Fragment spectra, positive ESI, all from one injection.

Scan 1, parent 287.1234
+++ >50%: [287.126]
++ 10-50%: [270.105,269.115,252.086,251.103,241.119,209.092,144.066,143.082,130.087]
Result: Ion formula probably C12H19N2O6+. (p = 0.72). It comes off at 4.0 min.
Peaks: m/z 287.126 precursor | m/z 269.115 C12H17N2O5+ (loss of H2O) | m/z 251.103 C12H15N2O4+ (loss of 2 H2O) | m/z 241.119 C11H17N2O4+ (loss of CH2O2) | m/z 209.092 C10H13N2O3+ (loss of C2H6O3) | m/z 144.066 C6H10NO3+ (loss of C6H9NO3) | m/z 143.082 C6H11N2O2+ (loss of C6H8O4) | m/z 130.087 C6H12NO2+ (loss of C6H7NO4)

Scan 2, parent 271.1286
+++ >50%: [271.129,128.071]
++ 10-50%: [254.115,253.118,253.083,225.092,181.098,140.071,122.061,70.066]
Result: The ion is C12H19N2O5+. (p = 0.99). It comes off at 4.0 min.
Peaks: m/z 271.129 precursor | m/z 181.098 C9H13N2O2+ (loss of C3H6O3) | m/z 140.071 C7H10NO2+ (loss of C5H9NO3) | m/z 128.071 C6H10NO2+ (loss of C6H9NO3) | m/z 122.061 C7H8NO+ (loss of C5H11NO4) | m/z 70.066 C4H8N+

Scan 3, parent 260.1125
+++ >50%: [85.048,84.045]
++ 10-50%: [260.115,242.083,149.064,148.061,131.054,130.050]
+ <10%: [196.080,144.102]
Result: Ion C11H18NO6+, likely [M+H]+ of C11H17NO6; structure open. Likely class: Carboxylic acids and derivatives. (p = 0.97). It comes off at 4.0 min.
Peaks: m/z 260.115 precursor | m/z 148.061 C5H10NO4+ (loss of C6H8O2) | m/z 144.102 C7H14NO2+ (loss of C4H4O4) | m/z 130.050 C5H8NO3+ (loss of C6H10O3) | m/z 84.045 C4H6NO+ (loss of C7H12O5)

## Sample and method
Source given for the study: cereal vinegar sediment (food)
Instrument: Q Exactive HF-X
This injection: extract: 80% methanol; method: positive mode, HSS T3, Q Exactive HF-X; material: cereal vinegar sediment
Title: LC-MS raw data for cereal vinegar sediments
